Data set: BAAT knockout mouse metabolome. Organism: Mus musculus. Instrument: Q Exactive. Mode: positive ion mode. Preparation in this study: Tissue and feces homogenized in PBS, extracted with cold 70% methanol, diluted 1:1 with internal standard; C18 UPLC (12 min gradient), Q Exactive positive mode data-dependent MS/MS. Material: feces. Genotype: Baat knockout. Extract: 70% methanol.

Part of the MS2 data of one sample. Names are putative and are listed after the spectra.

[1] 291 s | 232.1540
55.0545	8	C4H7+
83.0854	11	C6H11+
88.0393	65	C3H6NO2+
89.0596	80	C4H9O2+
96.0421	6
107.0703	100	C4H11O3+
126.8633	6
170.1175	40	C9H16NO2+ (loss of C2H6O2)
172.0391	11
218.0446	36
[2] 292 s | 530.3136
55.0545	8	C4H7+
65.8879	6
67.0542	9	C5H7+
67.0831	5
81.0698	11	C6H9+
93.0696	15	C7H9+
95.0852	11	C7H11+
105.0695	10	C8H9+
107.0158	6	C3H7O2S+
119.0855	9	C9H11+
124.0425	100	C3H10NO2S+
133.1010	9	C10H13+
145.1001	7	C11H13+
147.1172	8	C11H15+
169.1003	13	C13H13+
182.7867	7
183.1163	8	C14H15+
199.1501	6
206.0840	20	C8H16NO3S+
209.1326	12	C16H17+
317.2255	15	C24H29+
328.9785	7
335.2350	47
353.2486	12
458.2713	24	C27H40NO3S+ (loss of H8O4)
476.2814	23	C27H42NO4S+ (loss of 3 H2O)
496.6534	8
512.3026	28	C27H46NO6S+ (loss of H2O)
530.3132	9	C27H48NO7S+ precursor
[3] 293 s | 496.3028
60.0808	4	C3H10N+
71.0729	3
84.0805	3
86.0962	32	C5H12N+
98.9832	4
104.1069	24	C5H14NO+
124.9995	17	C2H6O4P+
148.1906	3
184.0731	100	C5H15NO4P+
259.0947	5	C8H20O7P+
348.6968	3
478.2914	7	C23H45NO7P+ (loss of H2O)
496.3055	6	C23H47NO8P+ precursor
[4] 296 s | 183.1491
55.0543	2
56.9424	3
57.0701	15	C4H9+
59.9304	1
72.0807	100	C4H10N+
72.9369	3
85.0645	2
90.9476	2
98.9842	4
113.9636	15
118.9673	5
131.9742	10
141.9586	2
141.9833	2
156.1383	7	C9H18NO+ (loss of HCN)
159.9690	3
[5] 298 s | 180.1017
53.0513	3
53.0806	3
56.9422	4
61.0577	3
62.0569	3
66.9135	3
71.0173	3
84.0604	3
91.0548	4	C7H7+ (loss of C3H7NO2)
110.0962	6	C7H12N+ (loss of C3H2O2)
120.0805	26	C8H10N+ (loss of C2H4O2)
121.0648	4	C8H9O+ (loss of C2H5NO)
121.0884	27	C8H11N+•
134.0962	12	C9H12N+ (loss of CH2O2)
138.0912	14	C8H12NO+ (loss of C2H2O)
162.0907	6	C10H12NO+ (loss of H2O)
180.1016	100	C10H14NO2+ precursor
[6] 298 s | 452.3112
55.0544	1
57.0699	1
67.0543	2
68.0494	1
81.0698	2
83.0602	12	C4H7N2+
85.1010	2
93.0446	7	C5H5N2+
95.0602	13	C5H7N2+
110.0711	100	C5H8N3+
111.0550	3
112.0867	5	C5H10N3+
113.0958	1
156.0766	18	C6H10N3O2+
406.3049	12	C23H40N3O3+ (loss of CH2O2)
452.3108	83	C24H42N3O5+ precursor
[7] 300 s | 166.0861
82.0624	4
103.0541	8	C8H7+ (loss of CH5NO2)
106.0649	30	C7H8N+ (loss of C2H4O2)
107.0728	11	C7H9N+•
120.0806	100	C8H10N+ (loss of CH2O2)
166.0859	60	C9H12NO2+ precursor
[8] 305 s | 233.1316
57.0701	58	C4H9+
61.9314	6
78.0370	13	C2H8NS+
85.0645	23	C5H9O+
86.0961	14	C5H12N+
115.9887	7
132.0477	11	C5H10NOS+
149.0738	39	C5H13N2OS+ (loss of C5H8O)
156.1016	100	C8H14NO2+ (loss of C2H7NS)
233.1313	25	C10H21N2O2S+ precursor
[9] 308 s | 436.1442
55.0543	4
58.0653	6
61.9808	2
67.0542	15	C5H7+
79.0538	6	C6H7+
80.0495	3
81.0697	10	C6H9+
95.0855	3
96.0441	3
99.8799	3
109.1010	7	C8H13+
119.0855	4	C9H11+
122.0603	6
123.1180	3
124.0391	100
126.9686	3
150.0549	8	C8H8NO2+
151.0380	4	C8H7O3+
173.1169	12	C9H17O3+
178.0494	10	C9H8NO3+
179.0335	5	C9H7O4+
182.0446	4
196.0592	4	C9H10NO4+
220.0591	4
228.0465	5
229.0515	4
238.0705	7	C11H12NO5+
405.9149	3
408.6838	3
[10] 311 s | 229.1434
55.0181	7	C3H3O+
55.0545	7	C4H7+
57.0703	4	C4H9+
67.0542	20	C5H7+
69.0698	8	C5H9+
71.0491	5	C4H7O+
73.9908	3
75.9121	3
79.0540	11	C6H7+
81.0698	36	C6H9+
83.0488	4	C5H7O+
91.0626	9
93.0698	6	C7H9+
95.0853	9	C7H11+
97.0648	13	C6H9O+
99.0805	4	C6H11O+
105.0697	23	C8H9+
107.0854	9	C8H11+
109.0647	5	C7H9O+
110.0197	4
113.0591	5	C6H9O2+
119.0854	21	C9H11+
121.1011	16	C9H13+
123.0806	4	C8H11O+
123.1163	21	C9H15+
129.0698	6	C10H9+
133.1011	6	C10H13+ (loss of C2H8O4)
135.0354	4
147.1165	81	C11H15+ (loss of CH6O4)
157.1011	14	C12H13+ (loss of H8O4)
165.1274	35	C11H17O+ (loss of CH2O2 + H2O)
175.1118	16	C12H15O+ (loss of 3 H2O)
176.0972	4
193.1222	5	C12H17O2+ (loss of 2 H2O)
229.1428	100	C12H21O4+ precursor
[11] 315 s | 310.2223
59.0492	12	C3H7O+
62.0344	3
84.0443	5
91.0679	6
97.0281	4	C5H5O2+
101.0595	100	C5H9O2+
112.0395	5
121.0283	20	C7H5O2+
124.0392	3
154.0489	4
167.0337	4
179.0346	4
232.0818	5
274.0907	20
292.1019	5
[12] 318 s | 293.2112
55.0544	13	C4H7+
59.0492	8	C3H7O+
62.0040	2
67.0541	13	C5H7+
69.0698	7	C5H9+
79.0541	11	C6H7+
81.0697	11	C6H9+
83.0855	4	C6H11+
90.9730	2
91.0649	6
93.0698	12	C7H9+
94.0478	2
95.0491	7	C6H7O+
95.0798	3
95.0854	11	C7H11+
101.0282	2
101.0596	100	C5H9O2+
105.0697	6	C8H9+
108.0806	16
109.1012	10	C8H13+
119.0855	4	C9H11+
121.1011	5	C9H13+
123.1167	3
131.0857	3
133.1011	4	C10H13+
147.1164	5	C11H15+
149.0963	5	C10H13O+
151.1112	5	C10H15O+
162.1962	2
163.1101	3
167.1069	3
168.1015	14
275.2009	13	C18H27O2+ (loss of H2O)
293.2110	32	C18H29O3+ precursor

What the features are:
1 (232.1540): Composition C11H22NO4+; not identified further.
2 (530.3136): Likely formula C27H47NO7S ([M+H]+, ion C27H48NO7S+). Likely class: Steroids and steroid derivatives. Confidence 0.91.
3 (496.3028): Lipid PC 15:0 (C23H46NO8P, [M+H]+); chains and positions are not fixed.
4 (183.1491): Likely formula C10H18N2O ([M+H]+, ion C10H19N2O+).
5 (180.1017): Composition C10H14NO2+; not identified further. Likely class: Pyridines and derivatives. Possibly formed in the source. Confidence 1.00.
6 (452.3112): Likely formula C24H41N3O5 ([M+H]+, ion C24H42N3O5+). Likely class: Carboxylic acids and derivatives.
Possible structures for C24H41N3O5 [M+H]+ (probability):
  0.09 O=C(O)CCCCCCCCCCCCCCCCC(=O)NC(Cc1cnc[nH]1)C(=O)O (in silico)
  0.05 O=C(CCCCCCCC1OC1CCCCCCCCO)NC(Cc1cnc[nH]1)C(=O)O (in silico)
  0.86 something else
7 (166.0861): Likely formula C9H11NO2 ([M+H]+, ion C9H12NO2+). Confidence 0.98.
8 (233.1316): Likely formula C10H20N2O2S ([M+H]+, ion C10H21N2O2S+). Likely class: Carboxylic acids and derivatives.
Possible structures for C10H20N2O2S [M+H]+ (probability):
  0.15 CCC(C)C(=O)NCCC(=O)NCCS (in silico)
  0.85 something else
9 (436.1442): Level 4: C17H26NO12+.
10 (229.1434): FA 12:2;O2, C12H20O4, [M+H]+ (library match). Only the carbons, unsaturation and extra oxygens of the chain are known. Compound class: fatty acid.
11 (310.2223): Likely formula C14H28O6 ([M+NH4]+, ion C14H32NO6+). Confidence 0.97.
Possible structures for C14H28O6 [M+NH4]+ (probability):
  0.06 CC(=O)OCC(C)OCC(C)OCC(C)OCC(C)O (in silico)
  0.04 CC(=O)OC(C)COC(C)COC(C)COC(C)CO (in silico)
  0.90 something else
12 (293.2112): Composition C18H29O3+; not identified further.
